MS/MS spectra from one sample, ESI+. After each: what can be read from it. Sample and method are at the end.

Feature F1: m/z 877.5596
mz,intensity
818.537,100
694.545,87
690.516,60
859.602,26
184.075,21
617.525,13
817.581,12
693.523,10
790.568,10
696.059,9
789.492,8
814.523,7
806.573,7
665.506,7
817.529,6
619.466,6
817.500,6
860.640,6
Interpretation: Not annotated. Eluted at 617 s.

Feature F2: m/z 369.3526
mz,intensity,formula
369.352,100,precursor
147.117,56,C11H15+
161.134,53,C12H17+
135.118,22,C10H15+
119.086,20,C9H11+
175.149,20,C13H19+ loss of C14H26
259.244,17,C19H31+ loss of C8H14
81.071,16,C6H9+
149.134,15,C11H17+
215.180,14,C16H23+ loss of C11H22
133.102,14,C10H13+
109.103,13,
123.119,13,
93.071,12,C7H9+
95.087,12,C7H11+
203.178,12,
243.209,12,
189.162,11,
Interpretation: Composition C27H45+; not identified further. (p = 1.00). Eluted at 649 s.

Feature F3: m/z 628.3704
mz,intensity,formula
628.373,100,precursor
516.249,19,C30H34N3O5+ loss of C8H16
404.125,15,C22H18N3O5+
136.040,2,C7H6NO2+
342.308,2,
341.303,2,
134.061,1,C8H8NO+
248.162,1,C10H22N3O4+
626.402,1,
Interpretation: [M+H]+, C38H49N3O5, CCCCC(CC)COc1ccc(-c2nc(-c3ccc(OC)cc3)nc(-c3ccc(OCC(CC)CCCC)cc3O)n2)c(O)c1, Bemotrizinol [level 2]. Eluted at 712 s.

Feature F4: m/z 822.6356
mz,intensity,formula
822.634,100,precursor
184.073,54,C5H15NO4P+
650.609,11,C41H80NO4+ loss of C7H9O3P
811.671,11,
774.561,10,
650.571,7,
102.129,7,C6H16N+
811.611,3,
812.585,3,
804.554,3,
811.748,2,
810.606,2,
309.281,2,C20H37O2+
651.594,2,
775.582,2,
812.674,2,
221.083,2,
86.096,2,
Interpretation: [M+H]+ of PC O-40:5, C48H88NO7P (rule-based lipid annotation). Eluted at 715 s.

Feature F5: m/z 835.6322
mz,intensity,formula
184.074,100,C5H15NO4P+
652.523,41,
776.518,32,
651.518,20,
650.516,20,C35H73NO7P+ loss of C13H15N
811.601,18,
833.575,15,
775.516,12,
832.585,11,
812.598,10,
810.597,8,
675.532,7,
800.523,7,
649.513,6,
774.502,5,
146.980,5,
630.537,4,
799.501,4,
Interpretation: Composition C48H88N2O7P+; not identified further. Likely class: Glycerophospholipids. (p = 0.91). Eluted at 667 s.

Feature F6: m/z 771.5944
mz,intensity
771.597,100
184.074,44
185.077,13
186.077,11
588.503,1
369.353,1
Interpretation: No confident match or formula. Eluted at 659 s.

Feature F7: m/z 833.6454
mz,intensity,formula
833.649,100,precursor
774.575,47,C44H82NNaO6P+ loss of C3H9N
650.583,46,
610.592,1,
Interpretation: Lipid SM 42:3;O2 (C47H91N2O6P, [M+Na]+); chains and positions are not fixed. (p = 0.97). Eluted at 716 s.

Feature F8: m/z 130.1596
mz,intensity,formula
130.159,100,precursor
88.113,89,C5H14N+ loss of C3H6
74.098,13,C4H12N+ loss of C4H8
77.040,11,
86.098,9,C5H12N+ loss of C3H8
51.025,5,
72.083,5,
102.051,4,
88.969,3,
58.068,3,
57.073,2,
89.037,2,
Interpretation: Composition C8H20N+; not identified further. Likely class: Organonitrogen compounds. (p = 1.00). Eluted at 626 s.

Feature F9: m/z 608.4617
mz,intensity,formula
608.464,100,precursor
184.074,37,C5H15NO4P+
590.454,19,C32H65NO6P+ loss of H2O
104.108,9,C5H14NO+
425.398,2,C27H53O3+ loss of C5H14NO4P
125.000,2,C2H6O4P+
86.099,2,
258.105,1,
166.065,1,
Interpretation: [M+H]+ of LPC 24:0, C32H66NO7P (rule-based lipid annotation). Eluted at 618 s.

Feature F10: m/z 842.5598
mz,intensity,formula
842.568,100,precursor
659.497,33,
783.496,33,C44H73NaO8P+ loss of C3H9N
184.072,3,
637.518,3,
660.501,2,
657.416,2,
784.543,1,
146.981,1,
504.355,1,
658.535,1,
502.331,1,
782.526,1,
780.534,1,
782.483,1,
660.018,1,
660.042,1,
637.557,1,
Interpretation: C47H82NNaO8P+; most likely C47H82NO8P as [M+Na]+. No structure assigned. (p = 0.92). Eluted at 646 s.

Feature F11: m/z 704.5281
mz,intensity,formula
184.074,100,C5H15NO4P+
185.076,13,
125.000,2,
Interpretation: C38H75NO8P+; most likely C38H74NO8P as [M+H]+. No structure assigned. (p = 1.00). Eluted at 655 s.

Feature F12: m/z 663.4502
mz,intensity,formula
495.266,100,C30H40O4P+ loss of C12H24
551.329,64,C34H48O4P+ loss of C8H16
663.458,58,precursor
607.391,57,C38H56O4P+ loss of C4H8
439.203,38,C26H32O4P+
383.140,17,C22H24O4P+
327.078,8,
Interpretation: Tris(2,4-di-tert-butylphenyl)phosphate, C42H63O4P, [M+H]+, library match (level 2). SMILES CC(C)(C)c1ccc(OP(=O)(Oc2ccc(C(C)(C)C)cc2C(C)(C)C)Oc2ccc(C(C)(C)C)cc2C(C)(C)C)c(C(C)(C)C)c1. Eluted at 654 s.

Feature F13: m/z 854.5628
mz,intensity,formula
184.073,100,C5H15NO4P+
854.565,97,precursor
836.603,25,
185.075,3,
125.001,3,
Interpretation: Level 3: PC 42:10 | C50H80NO8P | [M+H]+. Sum composition; the individual chains are not resolved. Eluted at 605 s.

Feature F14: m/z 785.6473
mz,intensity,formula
184.073,100,C5H15NO4P+
785.648,93,precursor
727.562,11,
726.502,3,
580.540,2,
125.000,2,
Interpretation: sphingomyelin; SM 40:2;O2; C45H89N2O6P; [M+H]+. Eluted at 715 s.

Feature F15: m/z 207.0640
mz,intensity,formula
207.066,100,precursor
151.075,66,C9H11O2+ loss of C2O2
191.034,65,C10H7O4+ loss of CH4
163.039,37,C9H7O3+ loss of C2H4O
107.051,27,C7H7O+ loss of C4H4O3
192.042,25,
146.035,19,
179.070,18,
100.932,18,
148.053,17,
91.055,16,C7H7+ loss of C4H4O4
135.044,13,C8H7O2+ loss of C3H4O2
56.945,10,
77.040,10,C6H5+ loss of C5H6O4
72.939,10,
191.003,10,
136.053,9,
145.030,9,C9H5O2+ loss of C2H6O2
Interpretation: C11H11O4+; most likely C11H10O4 as [M+H]+. No structure assigned. (p = 0.99). Eluted at 865 s.
Candidates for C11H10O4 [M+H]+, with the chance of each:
  Scoparone, COc1cc2ccc(=O)oc2cc1OC (0.44)
  not listed (0.56)

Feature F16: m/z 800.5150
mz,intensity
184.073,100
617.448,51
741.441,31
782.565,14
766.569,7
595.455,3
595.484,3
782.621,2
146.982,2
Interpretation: Composition C44H76NNaO8P+; not identified further. (p = 0.98). Eluted at 609 s.

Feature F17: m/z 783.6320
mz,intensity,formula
783.638,100,precursor
184.074,94,C5H15NO4P+
724.497,3,
765.618,2,
600.499,2,
Interpretation: SM 40:3;O2, C45H87N2O6P, [M+H]+; sphingomyelin by its class-specific fragments. Eluted at 682 s.

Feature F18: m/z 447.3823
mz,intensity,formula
165.091,100,C10H13O2+
429.372,62,C29H49O2+ loss of H2O
447.384,39,precursor
163.076,27,C10H11O2+
135.081,26,C9H11O+
181.088,8,C10H13O3+
383.365,6,
205.122,6,C13H17O2+
177.092,6,C11H13O2+
107.086,6,C8H11+
191.108,5,C12H15O2+
137.094,5,
151.075,4,
163.109,4,
153.093,3,
166.029,3,
139.078,3,
159.115,3,
Interpretation: Composition C29H51O3+; not identified further. Likely class: Prenol lipids. (p = 1.00). Eluted at 625 s.

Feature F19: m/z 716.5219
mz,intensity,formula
184.073,100,C5H15NO4P+
575.499,19,
575.531,10,
124.996,3,
476.322,3,
656.445,3,
601.507,3,
482.365,2,
Interpretation: Composition C39H75NO8P+; not identified further. (p = 1.00). Eluted at 661 s.

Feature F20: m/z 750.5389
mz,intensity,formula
750.545,100,precursor
361.273,59,C23H37O3+
390.277,41,C20H41NO4P+
609.524,25,
387.287,23,
364.262,9,C18H39NO4P+
88.113,6,C5H14N+
292.299,6,C20H38N+
484.276,4,
269.224,3,
203.179,3,C15H23+
119.086,2,
121.104,2,
464.314,2,
161.132,2,
159.118,2,
266.283,1,
135.119,1,
Interpretation: C43H77NO7P+; most likely C43H76NO7P as [M+H]+. No structure assigned. (p = 0.97). Eluted at 663 s.

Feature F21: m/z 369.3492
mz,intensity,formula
369.353,100,precursor
161.132,48,C12H17+
147.117,34,C11H15+
135.116,20,C10H15+
119.087,17,C9H11+
175.150,17,C13H19+ loss of C14H26
95.087,13,C7H11+
107.085,13,C8H11+
149.133,12,C11H17+
109.102,12,C8H13+
105.070,12,C8H9+
81.072,11,
189.162,10,
133.101,10,C10H13+
173.132,9,C13H17+ loss of C14H28
159.117,9,C12H15+
163.149,8,C12H19+
259.239,7,
Interpretation: Composition C27H45+; not identified further. (p = 1.00). Eluted at 706 s.

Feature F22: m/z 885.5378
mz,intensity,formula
625.519,100,
885.547,31,precursor
341.305,27,C21H41O3+
285.221,10,C20H29O+
341.246,9,C16H38O5P+
267.211,6,
243.210,4,C18H27+
395.315,4,
184.073,3,
Interpretation: C47H82O13P+; most likely C47H81O13P as [M+H]+. No structure assigned. (p = 0.97). Eluted at 617 s.

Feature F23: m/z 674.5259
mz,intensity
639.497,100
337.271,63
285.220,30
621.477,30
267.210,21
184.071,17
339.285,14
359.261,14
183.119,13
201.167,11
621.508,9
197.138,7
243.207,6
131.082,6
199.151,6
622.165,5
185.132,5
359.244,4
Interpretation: No confident match or formula. Eluted at 605 s.

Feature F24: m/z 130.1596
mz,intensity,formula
130.159,100,precursor
88.114,95,C5H14N+ loss of C3H6
74.098,15,C4H12N+ loss of C4H8
77.041,11,
86.098,6,C5H12N+ loss of C3H8
57.072,5,
58.067,4,
88.978,4,
51.027,3,
72.082,3,
103.053,3,
88.874,2,
59.931,2,
89.021,2,
60.943,2,
Interpretation: Composition C8H20N+; not identified further. Likely class: Organonitrogen compounds. (p = 1.00). Eluted at 697 s.

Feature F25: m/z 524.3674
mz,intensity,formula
524.370,100,precursor
184.073,84,C5H15NO4P+
104.108,18,C5H14NO+
506.357,17,
86.098,8,C5H12N+
125.001,7,C2H6O4P+
506.387,3,
341.312,3,
185.101,2,
Interpretation: Fragments are those of a lysophosphatidylcholine. Mass fits LPC 18:0, C26H54NO7P, as [M+H]+. Eluted at 704 s.

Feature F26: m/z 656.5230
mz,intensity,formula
337.274,100,C21H37O3+
621.487,22,C41H65O4+ loss of H2O + NH3
639.498,15,C41H67O5+ loss of NH3
359.252,15,
267.207,15,
335.262,13,C21H35O3+
656.530,10,precursor
285.222,10,C20H29O+
311.255,7,
201.159,6,
187.147,4,
159.116,4,C12H15+
185.133,4,
131.087,4,
145.097,4,
133.100,4,
175.148,3,
171.116,3,
Interpretation: C41H70NO5+; most likely C41H66O5 as [M+NH4]+. No structure assigned. (p = 0.96). Eluted at 638 s.

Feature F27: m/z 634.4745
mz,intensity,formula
634.480,100,precursor
184.074,28,C5H15NO4P+
616.470,11,C34H67NO6P+ loss of H2O
104.108,6,C5H14NO+
125.000,1,C2H6O4P+
86.099,1,
616.517,1,
184.100,1,
632.495,1,
Interpretation: C34H69NO7P+; most likely C34H68NO7P as [M+H]+. No structure assigned. (p = 0.98). Eluted at 615 s.

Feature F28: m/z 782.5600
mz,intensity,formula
782.564,100,precursor
723.492,58,C39H73NaO8P+ loss of C3H9N
599.499,55,
577.518,21,
146.982,11,C2H5NaO4P+
184.074,3,
724.492,2,C38H72NNaO8P+ loss of C4H10
600.500,2,
467.251,2,
780.102,1,
Interpretation: Composition C42H82NNaO8P+; not identified further. (p = 0.97). Eluted at 675 s.

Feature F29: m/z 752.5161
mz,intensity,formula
752.520,100,precursor
569.452,29,
693.445,27,C37H67NaO8P+ loss of C3H9N
184.074,10,
547.471,8,
723.537,5,
146.982,4,C2H5NaO4P+
701.557,3,
664.458,2,
540.474,2,C34H63NNaO2+
724.548,1,
665.469,1,
693.966,1,
465.241,1,
570.462,1,
745.484,1,
548.483,1,
694.439,1,
Interpretation: C40H76NNaO8P+; most likely C40H76NO8P as [M+Na]+. No structure assigned. (p = 0.93). Eluted at 625 s.

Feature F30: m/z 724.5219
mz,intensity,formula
361.273,100,C23H37O3+
724.521,83,
364.261,54,C18H39NO4P+
583.503,22,
266.286,8,C18H36N+
279.270,5,C19H35O+
203.180,5,C15H23+
484.274,5,
269.228,4,C20H29+
438.292,4,
706.510,4,
664.449,3,
364.684,3,
495.246,3,
639.485,2,
131.083,2,
Interpretation: [M+H]+ of PE O-36:5, C41H74NO7P; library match, given at the level the spectrum supports. Eluted at 665 s.

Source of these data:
Species: Homo sapiens
Instrument: Q-Tof Premier
Study design: Serum metabolomics of human samples analysed by LC-MS on a Q-Tof Premier.
This injection: method: Q-Tof Premier; material: serum
Study: serum metabolomics
Keywords: serum, metabolomics
Repository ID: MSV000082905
